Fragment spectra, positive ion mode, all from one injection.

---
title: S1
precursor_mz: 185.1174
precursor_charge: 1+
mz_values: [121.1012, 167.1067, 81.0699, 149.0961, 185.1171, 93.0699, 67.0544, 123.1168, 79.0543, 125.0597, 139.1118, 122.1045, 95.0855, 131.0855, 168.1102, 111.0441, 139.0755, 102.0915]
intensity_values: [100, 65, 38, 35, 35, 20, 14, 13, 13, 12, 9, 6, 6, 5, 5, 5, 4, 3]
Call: C10H17O3+; most likely C10H16O3 as [M+H]+. No structure assigned. Confidence 0.94. Elutes at 189 s.
Fragment ions: 185.1171 = precursor; 167.1067 = C10H15O2+; 149.0961 = C10H13O+; 139.1118 = C9H15O+; 139.0755 = C8H11O2+; 131.0855 = C10H11+; 125.0597 = C7H9O2+; 123.1168 = C9H15+; 111.0441 = C6H7O2+; 95.0855 = C7H11+; 93.0699 = C7H9+; 81.0699 = C6H9+; 79.0543 = C6H7+; 67.0544 = C5H7+

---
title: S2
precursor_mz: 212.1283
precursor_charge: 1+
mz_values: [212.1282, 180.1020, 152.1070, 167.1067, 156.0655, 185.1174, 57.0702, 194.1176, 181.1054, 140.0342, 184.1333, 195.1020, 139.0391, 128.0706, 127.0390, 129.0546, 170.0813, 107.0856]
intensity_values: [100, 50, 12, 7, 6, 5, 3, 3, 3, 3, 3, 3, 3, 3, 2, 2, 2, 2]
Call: Ion formula C11H18NO3+; adduct and structure open. Confidence 1.00. Elutes at 189 s.
Fragment ions: 212.1282 = precursor; 195.1020 = C11H15O3+; 194.1176 = C11H16NO2+; 185.1174 = C10H17O3+; 184.1333 = C10H18NO2+; 180.1020 = C10H14NO2+; 167.1067 = C10H15O2+; 156.0655 = C7H10NO3+; 152.1070 = C9H14NO+; 140.0342 = C6H6NO3+; 139.0391 = C7H7O3+; 129.0546 = C6H9O3+; 128.0706 = C6H10NO2+; 127.0390 = C6H7O3+; 57.0702 = C4H9+

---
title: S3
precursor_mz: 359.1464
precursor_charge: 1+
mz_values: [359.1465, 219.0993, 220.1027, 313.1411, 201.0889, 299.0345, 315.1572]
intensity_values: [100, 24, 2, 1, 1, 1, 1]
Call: C18H24NaO6+; most likely C18H24O6 as [M+Na]+. No structure assigned. Confidence 0.96. Elutes at 193 s.
Fragment ions: 359.1465 = precursor; 219.0993 = C11H16NaO3+

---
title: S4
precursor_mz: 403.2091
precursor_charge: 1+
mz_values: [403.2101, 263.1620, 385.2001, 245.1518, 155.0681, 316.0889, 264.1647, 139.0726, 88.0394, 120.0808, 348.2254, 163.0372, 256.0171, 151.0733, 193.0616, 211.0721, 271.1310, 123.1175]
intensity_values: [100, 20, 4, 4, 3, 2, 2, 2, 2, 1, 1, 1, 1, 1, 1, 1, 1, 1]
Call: C21H32NaO6+; most likely C21H32O6 as [M+Na]+. No structure assigned. Confidence 0.93. Elutes at 188 s.
Fragment ions: 403.2101 = precursor; 385.2001 = C21H30NaO5+; 263.1620 = C14H24NaO3+; 245.1518 = C14H22NaO2+; 163.0372 = C7H8NaO3+; 155.0681 = C6H12NaO3+; 151.0733 = C7H12NaO2+; 139.0726 = C6H12NaO2+

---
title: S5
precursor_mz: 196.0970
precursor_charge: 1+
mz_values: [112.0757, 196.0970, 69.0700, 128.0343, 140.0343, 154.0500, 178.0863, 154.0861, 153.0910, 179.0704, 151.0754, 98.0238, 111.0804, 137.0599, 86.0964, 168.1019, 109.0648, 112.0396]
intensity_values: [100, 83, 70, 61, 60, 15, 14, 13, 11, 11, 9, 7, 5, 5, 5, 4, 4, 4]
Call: Ion formula C10H14NO3+; adduct and structure open. Confidence 0.99. Elutes at 187 s.
Fragment ions: 196.0970 = precursor; 179.0704 = C10H11O3+; 178.0863 = C10H12NO2+; 168.1019 = C9H14NO2+; 154.0861 = C8H12NO2+; 154.0500 = C7H8NO3+; 153.0910 = C9H13O2+; 151.0754 = C9H11O2+; 140.0343 = C6H6NO3+; 137.0599 = C8H9O2+; 128.0343 = C5H6NO3+; 112.0757 = C6H10NO+; 111.0804 = C7H11O+; 109.0648 = C7H9O+; 98.0238 = C4H4NO2+; 69.0700 = C5H9+

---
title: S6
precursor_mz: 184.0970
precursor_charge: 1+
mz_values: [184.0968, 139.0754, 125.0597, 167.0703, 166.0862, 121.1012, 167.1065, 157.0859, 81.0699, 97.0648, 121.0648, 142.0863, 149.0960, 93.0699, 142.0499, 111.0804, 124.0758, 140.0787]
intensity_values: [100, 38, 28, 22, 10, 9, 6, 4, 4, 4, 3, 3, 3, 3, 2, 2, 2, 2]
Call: Ion formula C9H14NO3+; adduct and structure open. Confidence 1.00. Elutes at 191 s.
Fragment ions: 184.0968 = precursor; 167.0703 = C9H11O3+; 166.0862 = C9H12NO2+; 157.0859 = C8H13O3+; 142.0863 = C7H12NO2+; 142.0499 = C6H8NO3+; 139.0754 = C8H11O2+; 125.0597 = C7H9O2+; 124.0758 = C7H10NO+; 121.0648 = C8H9O+; 111.0804 = C7H11O+; 97.0648 = C6H9O+; 93.0699 = C7H9+; 81.0699 = C6H9+

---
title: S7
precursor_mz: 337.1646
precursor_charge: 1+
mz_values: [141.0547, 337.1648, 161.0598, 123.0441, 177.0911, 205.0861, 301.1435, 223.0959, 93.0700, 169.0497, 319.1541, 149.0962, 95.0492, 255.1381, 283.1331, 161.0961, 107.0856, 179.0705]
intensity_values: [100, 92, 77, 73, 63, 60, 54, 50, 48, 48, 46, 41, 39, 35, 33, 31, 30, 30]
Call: Ion formula C18H25O6+; adduct and structure open. Confidence 0.98. Elutes at 192 s.
Fragment ions: 337.1648 = precursor; 319.1541 = C18H23O5+; 301.1435 = C18H21O4+; 283.1331 = C18H19O3+; 255.1381 = C17H19O2+; 223.0959 = C12H15O4+; 205.0861 = C12H13O3+; 179.0705 = C10H11O3+; 177.0911 = C11H13O2+; 169.0497 = C8H9O4+; 161.0961 = C11H13O+; 161.0598 = C10H9O2+; 149.0962 = C10H13O+; 141.0547 = C7H9O3+; 123.0441 = C7H7O2+; 107.0856 = C8H11+; 95.0492 = C6H7O+; 93.0700 = C7H9+

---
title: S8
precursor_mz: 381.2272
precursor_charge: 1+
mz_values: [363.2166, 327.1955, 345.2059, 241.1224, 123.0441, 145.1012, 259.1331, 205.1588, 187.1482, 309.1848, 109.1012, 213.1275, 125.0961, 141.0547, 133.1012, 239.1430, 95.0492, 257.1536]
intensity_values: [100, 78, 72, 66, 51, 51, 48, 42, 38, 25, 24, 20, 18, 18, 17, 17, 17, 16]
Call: Ion formula C21H33O6+; adduct and structure open. Confidence 0.99. Elutes at 191 s.
Fragment ions: 363.2166 = C21H31O5+; 345.2059 = C21H29O4+; 327.1955 = C21H27O3+; 309.1848 = C21H25O2+; 205.1588 = C14H21O+; 187.1482 = C14H19+; 145.1012 = C11H13+; 141.0547 = C7H9O3+; 133.1012 = C10H13+; 125.0961 = C8H13O+; 123.0441 = C7H7O2+; 109.1012 = C8H13+; 95.0492 = C6H7O+

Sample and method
Organism or sample type: Alternaria
Instrument: Q Exactive
Time: 3 weeks
Extract: ethyl acetate
Material: fungal culture extract
Method: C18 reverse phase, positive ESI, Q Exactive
Data set: Chemical and Genetic Fungal Diversity
Keywords: LCMS, ALTERNARIA
